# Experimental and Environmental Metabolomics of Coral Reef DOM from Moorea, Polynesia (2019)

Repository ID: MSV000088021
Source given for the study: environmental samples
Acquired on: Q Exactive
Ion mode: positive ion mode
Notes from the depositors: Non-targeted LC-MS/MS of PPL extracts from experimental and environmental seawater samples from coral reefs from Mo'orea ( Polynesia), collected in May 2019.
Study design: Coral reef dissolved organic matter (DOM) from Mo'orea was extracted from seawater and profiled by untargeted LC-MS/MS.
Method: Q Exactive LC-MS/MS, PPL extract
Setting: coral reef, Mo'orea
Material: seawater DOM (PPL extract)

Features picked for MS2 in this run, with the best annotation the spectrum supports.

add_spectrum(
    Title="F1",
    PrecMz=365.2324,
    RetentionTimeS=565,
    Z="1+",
    msms=[(365.2296,8,"C21H33O5+ precursor"),(347.2226,7,"C21H31O4+"),(193.1225,100,"C12H17O2+"),(175.1120,64,"C12H15O+"),(167.1066,7),(165.0912,8),(161.0963,6,"C11H13O+"),(159.1170,7,"C12H15+"),(157.1013,9,"C12H13+"),(153.0914,7,"C9H13O2+"),(151.1119,7,"C10H15O+"),(149.0963,8),(147.1170,21,"C11H15+"),(147.0805,7,"C10H11O+"),(145.1013,10),(139.0756,10,"C8H11O2+"),(135.0805,11),(133.1013,9),(133.0650,6,"C9H9O+"),(131.0855,7,"C10H11+"),(125.0962,7),(123.0805,10),(121.1013,10),(121.0649,20,"C8H9O+"),(119.0857,13,"C9H11+"),(111.0805,10,"C7H11O+"),(109.1013,9,"C8H13+"),(109.0649,16,"C7H9O+"),(107.0856,13,"C8H11+"),(105.0700,11,"C8H9+"),(99.0441,11,"C5H7O2+"),(95.0856,11,"C7H11+"),(95.0492,9,"C6H7O+"),(93.0700,13,"C7H9+"),(85.0649,12,"C5H9O+"),(81.0701,9,"C6H9+")]
)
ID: Composition C21H33O5+; not identified further.

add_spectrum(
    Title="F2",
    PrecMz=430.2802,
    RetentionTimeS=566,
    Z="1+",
    msms=[(413.2541,5,"C22H37O7+"),(395.2431,6,"C22H35O6+"),(377.2328,2),(241.1436,100,"C13H21O4+"),(223.1330,33,"C13H19O3+"),(211.1329,4,"C12H19O3+"),(205.1225,20,"C13H17O2+"),(195.1017,5,"C11H15O3+"),(193.1225,3),(187.1118,6,"C13H15O+"),(181.1224,3),(177.1274,6,"C12H17O+"),(167.1067,6),(163.1119,6,"C11H15O+"),(159.1169,5,"C12H15+"),(153.0912,3),(151.1118,5,"C10H15O+"),(149.0963,2),(145.1013,6),(139.0754,3),(133.1012,4),(127.0754,4),(125.0962,2),(123.1169,5,"C9H15+"),(121.1012,4),(119.0856,2),(111.0805,5,"C7H11O+"),(109.0649,2),(107.0856,5,"C8H11+"),(101.0598,5,"C5H9O2+"),(99.0441,4),(97.0649,10,"C6H9O+"),(95.0856,3),(93.0700,3),(85.0649,3),(81.0701,2)]
)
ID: Ion C22H40NO7+, likely [M+NH4]+ of C22H36O7; structure open.

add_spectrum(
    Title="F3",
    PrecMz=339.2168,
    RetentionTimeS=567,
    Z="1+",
    msms=[(339.2159,22,"C19H31O5+ precursor"),(303.1946,6),(184.1052,24),(183.1375,6,"C11H19O2+"),(183.1019,20,"C10H15O3+"),(166.0946,14),(165.1276,18,"C11H17O+"),(165.0911,14),(157.0862,100,"C8H13O3+"),(151.1118,6,"C10H15O+"),(147.1169,29,"C11H15+"),(147.0806,7,"C10H11O+"),(139.0755,77,"C8H11O2+"),(137.0964,6,"C9H13O+"),(133.1013,7),(125.0961,8),(123.1170,11,"C9H15+"),(123.0806,13),(121.1013,16),(121.0650,11,"C8H9O+"),(119.0857,15,"C9H11+"),(111.0805,47,"C7H11O+"),(109.1013,7,"C8H13+"),(109.0649,15,"C7H9O+"),(107.0857,12,"C8H11+"),(105.0700,15,"C8H9+"),(99.0442,10,"C5H7O2+"),(97.0649,47,"C6H9O+"),(95.0856,58,"C7H11+"),(95.0493,11,"C6H7O+"),(93.0700,22,"C7H9+"),(91.0543,8,"C7H7+"),(85.0650,32,"C5H9O+"),(83.0857,13,"C6H11+"),(81.0701,53,"C6H9+"),(79.0546,11,"C6H7+")]
)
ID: Composition C19H31O5+; not identified further.

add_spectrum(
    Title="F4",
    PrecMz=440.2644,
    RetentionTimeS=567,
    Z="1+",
    msms=[(239.1277,12,"C13H19O4+"),(195.1223,6,"C8H19O5+"),(185.1175,23,"C10H17O3+"),(183.1021,9,"C10H15O3+"),(175.1120,6,"C12H15O+"),(167.1068,100),(165.0913,7),(163.0755,52,"C10H11O2+"),(159.1171,6,"C12H15+"),(153.0913,8,"C9H13O2+"),(151.1118,7,"C10H15O+"),(149.0963,26),(145.1012,6),(139.1118,7,"C9H15O+"),(139.0754,6,"C8H11O2+"),(135.0804,8),(133.1013,6),(131.0857,9,"C10H11+"),(127.0755,7,"C7H11O2+"),(125.0963,13),(125.0598,10,"C7H9O2+"),(123.0805,12),(121.1013,17),(119.0856,6,"C9H11+"),(111.0806,7,"C7H11O+"),(109.0649,24,"C7H9O+"),(107.0856,23,"C8H11+"),(105.0336,11,"C7H5O+"),(99.0442,13,"C5H7O2+"),(97.0649,5,"C6H9O+"),(95.0856,12,"C7H11+"),(95.0493,11,"C6H7O+"),(93.0700,10,"C7H9+"),(89.0599,7,"C4H9O2+"),(85.0650,70,"C5H9O+"),(81.0701,9,"C6H9+")]
)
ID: Composition C23H38NO7+; not identified further.

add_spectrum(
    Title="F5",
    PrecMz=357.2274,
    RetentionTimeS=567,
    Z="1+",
    msms=[(339.2173,41,"C19H31O5+"),(201.1484,6,"C11H21O3+"),(183.1381,11,"C11H19O2+"),(165.1276,12,"C11H17O+"),(157.0862,100,"C8H13O3+"),(147.1169,15,"C11H15+"),(139.0755,74,"C8H11O2+"),(137.1328,2),(129.0547,8,"C6H9O3+"),(127.0755,4),(123.1168,4),(123.0805,2),(121.1012,4),(121.0649,5,"C8H9O+"),(119.0857,5,"C9H11+"),(115.0755,8,"C6H11O2+"),(111.0805,31,"C7H11O+"),(109.0649,4),(107.0857,3),(105.0700,4,"C8H9+"),(101.0598,8,"C5H9O2+"),(99.0806,3),(99.0441,3),(97.0649,27,"C6H9O+"),(95.0856,16,"C7H11+"),(95.0493,4),(93.0700,8,"C7H9+"),(91.0542,3),(85.0650,15,"C5H9O+"),(83.0857,6,"C6H11+"),(83.0493,2),(81.0701,18,"C6H9+"),(79.0545,4)]
)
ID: Ion C19H33O6+, likely [M+H]+ of C19H32O6; structure open.

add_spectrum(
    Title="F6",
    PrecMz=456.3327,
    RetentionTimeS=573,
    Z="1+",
    msms=[(421.3000,90),(403.2875,99),(389.2333,48),(385.2755,88),(263.1646,37),(207.1383,43,"C13H19O2+"),(189.1275,38,"C13H17O+"),(183.1021,83,"C10H15O3+"),(175.1120,36,"C12H15O+"),(173.1325,38,"C13H17+"),(167.1069,100),(165.0912,55),(159.1169,42,"C12H15+"),(153.0911,68,"C9H13O2+"),(151.1118,44,"C10H15O+"),(149.0962,54),(147.1171,49,"C11H15+"),(145.1012,44),(139.0755,45,"C8H11O2+"),(133.1013,55),(131.0855,37,"C10H11+"),(125.0962,54),(123.0805,53),(121.1013,78),(119.0856,46,"C9H11+"),(111.0805,59,"C7H11O+"),(109.0650,69,"C7H9O+"),(107.0856,89,"C8H11+"),(105.0700,39,"C8H9+"),(99.0442,71,"C5H7O2+"),(97.0650,40,"C6H9O+"),(95.0857,83,"C7H11+"),(95.0492,46,"C6H7O+"),(93.0700,69,"C7H9+"),(85.0649,62,"C5H9O+"),(81.0701,45,"C6H9+")]
)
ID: Ion C25H46NO6+, likely [M+NH4]+ of C25H42O6; structure open.
Chance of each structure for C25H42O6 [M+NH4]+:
- Herboxidiene, COC(C(C)O)C(C)C1OC1(C)CC(C)C=CC=C(C)C1OC(CC(=O)O)CCC1C 0.10
- not listed 0.90

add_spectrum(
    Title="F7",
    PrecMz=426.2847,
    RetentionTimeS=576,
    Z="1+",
    msms=[(391.2502,5),(373.2383,4,"C23H33O4+"),(331.1920,3),(209.1535,3),(195.1018,3),(183.1020,4),(171.1018,46,"C9H15O3+"),(167.1068,6),(165.0911,3),(153.0912,100,"C9H13O2+"),(151.1119,3),(149.0964,4),(147.1170,3),(145.1013,3),(139.0755,3),(137.0961,3),(135.0806,3),(133.1013,4),(127.0754,3),(125.0963,3),(123.0805,4),(121.1012,4),(119.0856,3),(111.0805,18,"C7H11O+"),(109.1012,2),(109.0649,7,"C7H9O+"),(107.0856,6,"C8H11+"),(105.0699,3),(101.0599,2),(99.0442,6,"C5H7O2+"),(97.0649,3),(95.0856,4),(95.0493,5,"C6H7O+"),(93.0700,4,"C7H9+"),(85.0650,5,"C5H9O+"),(81.0701,3)]
)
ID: Ion C23H40NO6+, likely [M+NH4]+ of C23H36O6; structure open.

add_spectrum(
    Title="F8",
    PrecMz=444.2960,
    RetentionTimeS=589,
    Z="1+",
    msms=[(409.2578,6,"C23H37O6+"),(241.1436,100,"C13H21O4+"),(223.1331,23,"C13H19O3+"),(215.1273,7,"C11H19O4+"),(205.1224,13,"C13H17O2+"),(199.1330,20,"C11H19O3+"),(187.1118,5,"C13H15O+"),(183.1020,5,"C10H15O3+"),(167.1069,9),(165.0911,5),(163.1120,6,"C11H15O+"),(159.1169,5,"C12H15+"),(153.0910,7,"C9H13O2+"),(151.1118,6,"C10H15O+"),(149.0963,5),(145.1013,6),(139.0754,5,"C8H11O2+"),(133.1012,5),(127.0755,8,"C7H11O2+"),(125.0961,5),(123.1168,5,"C9H15+"),(123.0806,5),(121.1012,6),(119.0856,5,"C9H11+"),(111.0806,10,"C7H11O+"),(109.1013,6,"C8H13+"),(109.0649,7,"C7H9O+"),(107.0856,9,"C8H11+"),(101.0598,10,"C5H9O2+"),(99.0442,8,"C5H7O2+"),(97.0649,9,"C6H9O+"),(95.0856,6,"C7H11+"),(95.0492,6,"C6H7O+"),(93.0700,17,"C7H9+"),(85.0650,7,"C5H9O+"),(81.0701,6,"C6H9+")]
)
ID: Ion C23H42NO7+, likely [M+NH4]+ of C23H38O7; structure open.

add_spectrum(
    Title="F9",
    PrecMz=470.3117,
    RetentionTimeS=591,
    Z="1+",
    msms=[(435.1034,39),(307.1911,41,"C18H27O4+"),(233.1538,38,"C15H21O2+"),(228.1962,70,"C13H26NO2+"),(209.1172,53,"C12H17O3+"),(207.1384,42,"C13H19O2+"),(189.1277,37,"C13H17O+"),(183.1019,83,"C10H15O3+"),(169.1225,39,"C10H17O2+"),(167.1069,100),(165.0912,62),(163.1119,38,"C11H15O+"),(159.1169,44,"C12H15+"),(153.0912,44,"C9H13O2+"),(151.1118,58,"C10H15O+"),(149.0963,60),(147.1170,45,"C11H15+"),(139.0755,49,"C8H11O2+"),(137.0963,46,"C9H13O+"),(133.1013,59),(127.0755,39,"C7H11O2+"),(125.0963,63),(123.0805,58),(121.1012,64),(119.0857,47,"C9H11+"),(111.0805,63,"C7H11O+"),(109.1013,49,"C8H13+"),(109.0649,69,"C7H9O+"),(107.0856,95,"C8H11+"),(101.0598,37,"C5H9O2+"),(99.0442,81,"C5H7O2+"),(95.0856,79,"C7H11+"),(95.0492,51,"C6H7O+"),(93.0700,76,"C7H9+"),(85.0650,59,"C5H9O+"),(81.0701,47,"C6H9+")]
)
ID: Composition C25H44NO7+; not identified further.

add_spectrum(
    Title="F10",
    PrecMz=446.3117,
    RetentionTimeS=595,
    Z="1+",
    msms=[(397.2588,18,"C22H37O6+"),(379.2474,4),(225.1486,20,"C13H21O3+"),(209.1536,7,"C13H21O2+"),(207.1381,100,"C13H19O2+"),(195.1380,7,"C12H19O2+"),(189.1275,17,"C13H17O+"),(177.1275,4,"C12H17O+"),(171.1168,6,"C13H15+"),(167.1068,4),(165.1275,4,"C11H17O+"),(161.1326,10,"C12H17+"),(151.1118,6,"C10H15O+"),(149.0963,6),(147.1169,11,"C11H15+"),(145.1013,4),(135.1168,3),(133.1012,6),(131.0856,4,"C10H11+"),(125.0962,5),(123.0805,9),(121.1012,4),(121.0649,29,"C8H9O+"),(119.0857,7,"C9H11+"),(113.0598,3),(111.0805,7,"C7H11O+"),(109.0649,15,"C7H9O+"),(107.0856,6,"C8H11+"),(105.0700,6,"C8H9+"),(99.0440,4,"C5H7O2+"),(97.0649,11,"C6H9O+"),(95.0856,7,"C7H11+"),(95.0492,4),(93.0700,6,"C7H9+"),(85.0649,8,"C5H9O+"),(81.0700,5,"C6H9+")]
)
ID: Ion C23H44NO7+, likely [M+NH4]+ of C23H40O7; structure open.

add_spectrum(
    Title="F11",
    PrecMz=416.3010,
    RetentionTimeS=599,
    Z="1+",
    msms=[(261.0123,10),(227.1643,40,"C13H23O3+"),(209.1538,100,"C13H21O2+"),(191.1432,27,"C13H19O+"),(183.1019,9,"C10H15O3+"),(181.0861,7,"C10H13O3+"),(173.1325,8,"C13H17+"),(167.1069,7),(165.0912,6),(163.1483,13,"C12H19+"),(153.1273,4,"C10H17O+"),(153.0911,8,"C9H13O2+"),(149.1327,9,"C11H17+"),(149.0964,4),(147.1168,4,"C11H15+"),(139.0755,5,"C8H11O2+"),(135.1169,9,"C10H15+"),(135.0805,6),(133.1013,6),(125.0963,6),(125.0598,16,"C7H9O2+"),(123.0805,6),(121.1012,7),(119.0856,4,"C9H11+"),(111.0805,8,"C7H11O+"),(109.1013,12,"C8H13+"),(109.0648,5,"C7H9O+"),(107.0856,9,"C8H11+"),(99.0441,10,"C5H7O2+"),(97.0648,5,"C6H9O+"),(95.0856,13,"C7H11+"),(95.0492,4,"C6H7O+"),(93.0699,8,"C7H9+"),(85.0650,7,"C5H9O+"),(83.0494,6,"C5H7O+"),(81.0701,5,"C6H9+")]
)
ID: Ion C22H42NO6+, likely [M+NH4]+ of C22H38O6; structure open.

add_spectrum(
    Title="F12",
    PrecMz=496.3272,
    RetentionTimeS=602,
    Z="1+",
    msms=[(333.2066,32,"C20H29O4+"),(315.1961,23),(241.1434,100,"C13H21O4+"),(235.1693,25,"C15H23O2+"),(223.1330,43,"C13H19O3+"),(217.1587,20,"C15H21O+"),(209.1534,22,"C13H21O2+"),(205.1226,29,"C13H17O2+"),(183.1019,23,"C10H15O3+"),(167.1068,46),(165.0912,23),(159.1169,28,"C12H15+"),(153.0912,24,"C9H13O2+"),(151.1119,25,"C10H15O+"),(149.0962,36),(147.1170,20,"C11H15+"),(145.1013,25),(135.0805,23),(133.1013,25),(127.0754,27,"C7H11O2+"),(125.0962,24),(123.0805,26),(121.1013,30),(119.0856,28,"C9H11+"),(111.0805,33,"C7H11O+"),(109.0649,35,"C7H9O+"),(107.0856,44,"C8H11+"),(105.0700,22,"C8H9+"),(101.0598,21,"C5H9O2+"),(99.0442,38,"C5H7O2+"),(97.0649,31,"C6H9O+"),(95.0856,28,"C7H11+"),(95.0492,29,"C6H7O+"),(93.0699,33,"C7H9+"),(85.0650,40,"C5H9O+"),(81.0701,21,"C6H9+")]
)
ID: Composition C27H46NO7+; not identified further.

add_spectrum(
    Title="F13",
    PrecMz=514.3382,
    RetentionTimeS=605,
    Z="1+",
    msms=[(497.3708,12),(325.2014,47,"C18H29O5+"),(307.1908,35,"C18H27O4+"),(289.1803,13),(223.1326,12,"C13H19O3+"),(209.1169,13,"C12H17O3+"),(183.1020,19,"C10H15O3+"),(177.1124,17),(167.1069,19),(165.0910,10),(163.1120,12,"C11H15O+"),(153.0912,15,"C9H13O2+"),(151.1119,13,"C10H15O+"),(149.0963,12),(145.1011,12),(141.0911,10,"C8H13O2+"),(133.1009,13),(133.0860,56),(125.0962,13),(123.1169,12,"C9H15+"),(123.0806,12),(121.1013,14),(119.0857,11,"C9H11+"),(111.0806,18,"C7H11O+"),(109.1013,11,"C8H13+"),(109.0649,18,"C7H9O+"),(107.0857,18,"C8H11+"),(99.0441,17,"C5H7O2+"),(97.0649,12,"C6H9O+"),(95.0857,14,"C7H11+"),(95.0492,14,"C6H7O+"),(93.0700,14,"C7H9+"),(89.0598,100),(85.1013,19,"C6H13+"),(85.0650,20,"C5H9O+"),(81.0701,10,"C6H9+")]
)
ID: Ion C27H48NO8+, likely [M+NH4]+ of C27H44O8; structure open.

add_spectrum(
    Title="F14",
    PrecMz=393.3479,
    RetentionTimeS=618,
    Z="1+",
    msms=[(393.3458,86,"C24H45N2O2+ precursor"),(376.3215,100,"C24H42NO2+"),(358.3111,7,"C24H40NO+"),(348.3265,9,"C23H42NO+"),(273.2577,3),(167.1068,3),(163.1119,3),(161.1329,3),(159.1171,4),(151.1120,3),(149.0962,3),(147.1170,3),(145.1015,3),(135.0806,3),(133.1014,5),(126.0551,26,"C6H8NO2+"),(125.0963,3),(124.0394,4),(123.1170,3),(123.0806,4),(121.1014,5),(119.0857,4,"C9H11+"),(111.1170,5,"C8H15+"),(111.0807,4),(109.1014,5,"C8H13+"),(109.0650,4,"C7H9O+"),(107.0857,6,"C8H11+"),(105.0700,3),(99.0441,3),(97.1013,13,"C7H13+"),(95.0857,7,"C7H11+"),(95.0493,3),(93.0700,5,"C7H9+"),(85.0650,6,"C5H9O+"),(83.0857,11,"C6H11+"),(81.0701,5,"C6H9+")]
)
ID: Composition C24H45N2O2+; not identified further.

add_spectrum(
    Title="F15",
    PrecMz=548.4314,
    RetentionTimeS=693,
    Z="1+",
    msms=[(267.1594,73,"C15H23O4+"),(257.2128,13),(249.1487,100,"C15H21O3+"),(231.1383,41,"C15H19O2+"),(223.1325,14,"C13H19O3+"),(213.1275,11,"C15H17O+"),(207.1384,20,"C13H19O2+"),(205.1227,15,"C13H17O2+"),(195.1178,13,"C15H15+"),(191.1070,82,"C12H15O2+"),(189.1273,19,"C13H17O+"),(187.1120,10,"C13H15O+"),(173.0968,21,"C12H13O+"),(171.1167,11,"C13H15+"),(167.1072,34),(163.1124,10,"C11H15O+"),(151.0755,17,"C9H11O2+"),(149.0964,16),(147.1169,11,"C11H15+"),(147.0807,36,"C10H11O+"),(145.1016,25),(135.0808,9),(123.0805,13),(121.1010,13),(121.0651,12,"C8H9O+"),(119.0855,9,"C9H11+"),(109.0650,14,"C7H9O+"),(107.0857,12,"C8H11+"),(105.0699,10,"C8H9+"),(99.0444,10,"C5H7O2+"),(95.0857,13,"C7H11+"),(95.0494,11,"C6H7O+"),(93.0700,11,"C7H9+"),(85.0761,14),(85.0652,23,"C5H9O+"),(81.0702,10,"C6H9+")]
)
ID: Tentative composition C33H58NO5+.

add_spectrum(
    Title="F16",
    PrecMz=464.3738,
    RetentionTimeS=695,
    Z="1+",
    msms=[(282.2796,3),(200.1647,2),(183.1018,100,"C10H15O3+"),(182.1542,5,"C11H20NO+"),(165.0912,56),(155.1067,6,"C9H15O2+"),(147.0806,6,"C10H11O+"),(137.0963,15,"C9H13O+"),(125.0598,19,"C7H9O2+"),(123.0806,12),(121.1012,3),(119.0857,4,"C9H11+"),(109.1014,4),(99.0443,3),(97.0650,5,"C6H9O+"),(95.0857,7,"C7H11+"),(95.0494,2),(93.0700,8,"C7H9+"),(81.0701,2)]
)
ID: Composition C28H50NO4+; not identified further.

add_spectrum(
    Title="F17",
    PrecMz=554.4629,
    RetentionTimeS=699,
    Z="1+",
    msms=[(537.4373,11,"C29H61O8+"),(343.3204,3),(327.2018,9,"C14H31O8+"),(299.2952,4),(283.1757,3,"C12H27O7+"),(177.1124,12),(133.0860,53),(117.0909,4,"C6H13O2+"),(111.1167,4,"C8H15+"),(107.0703,2,"C4H11O3+"),(97.1013,6,"C7H13+"),(89.0598,100),(87.0442,4,"C4H7O2+"),(85.1013,17,"C6H13+"),(83.0858,4,"C6H11+")]
)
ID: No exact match. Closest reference: Polidocanol, CCCCCCCCCCCCOCCOCCOCCOCCOCCOCCOCCOCCOCCO ([M+NH4]+ 600.4681), shifted by -46.0055 (-CH2O2). Likely C29H60O8, observed as [M+NH4]+. Treat the relationship as a lead only.

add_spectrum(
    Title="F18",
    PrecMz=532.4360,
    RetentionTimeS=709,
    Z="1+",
    msms=[(253.1797,13,"C15H25O3+"),(251.1640,60,"C15H23O3+"),(235.1694,21,"C15H23O2+"),(233.1542,31,"C15H21O2+"),(217.1590,18,"C15H21O+"),(215.1435,18,"C15H19O+"),(209.1538,22,"C13H21O2+"),(199.1487,13,"C15H19+"),(197.1327,9,"C15H17+"),(193.1222,10,"C12H17O2+"),(191.1431,11,"C13H19O+"),(175.1119,26,"C12H15O+"),(173.1326,13,"C13H17+"),(169.1225,79,"C10H17O2+"),(159.1169,15,"C12H15+"),(157.1014,19,"C12H13+"),(151.1120,68,"C10H15O+"),(149.0964,8),(147.1171,15,"C11H15+"),(145.1014,11),(135.0804,10),(133.1013,100),(125.0963,24),(123.0805,22),(119.0855,8,"C9H11+"),(113.0598,14,"C6H9O2+"),(111.0806,17,"C7H11O+"),(109.1012,9,"C8H13+"),(109.0650,11,"C7H9O+"),(107.0857,25,"C8H11+"),(105.0701,20,"C8H9+"),(99.0442,11,"C5H7O2+"),(95.0856,11,"C7H11+"),(93.0700,74,"C7H9+"),(85.0650,38,"C5H9O+"),(81.0701,13,"C6H9+")]
)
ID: Composition C33H58NO4+; not identified further.

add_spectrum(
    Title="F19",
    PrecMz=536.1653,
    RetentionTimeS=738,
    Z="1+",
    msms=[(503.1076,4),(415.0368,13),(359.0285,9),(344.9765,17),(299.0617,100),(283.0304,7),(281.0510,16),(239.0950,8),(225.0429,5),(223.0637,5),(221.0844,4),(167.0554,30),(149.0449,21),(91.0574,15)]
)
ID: Not annotated.

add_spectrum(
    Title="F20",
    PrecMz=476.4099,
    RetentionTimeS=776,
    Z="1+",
    msms=[(262.1034,4),(227.0389,4),(212.2012,12,"C13H26NO+"),(195.1382,57,"C12H19O2+"),(177.1281,45,"C12H17O+"),(159.1172,75,"C12H15+"),(151.1118,37,"C10H15O+"),(149.1326,37,"C11H17+"),(135.1168,24,"C10H15+"),(135.0808,5),(133.1019,17),(131.0856,8,"C10H11+"),(127.0759,6,"C7H11O2+"),(121.1016,9),(121.0653,12,"C8H9O+"),(119.0862,6,"C9H11+"),(113.0603,10,"C6H9O2+"),(111.0807,7,"C7H11O+"),(109.1016,8,"C8H13+"),(109.0654,13,"C7H9O+"),(107.0854,26,"C8H11+"),(105.0701,6,"C8H9+"),(101.0598,100,"C5H9O2+"),(97.0651,10,"C6H9O+"),(95.0857,14,"C7H11+"),(95.0494,5,"C6H7O+"),(93.0701,27,"C7H9+"),(91.0545,5,"C7H7+"),(85.0649,36,"C5H9O+"),(85.0286,6,"C4H5O2+"),(83.0497,13,"C5H7O+"),(81.0700,38,"C6H9+"),(79.0546,10,"C6H7+")]
)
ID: Tentative composition C30H54NO3+.
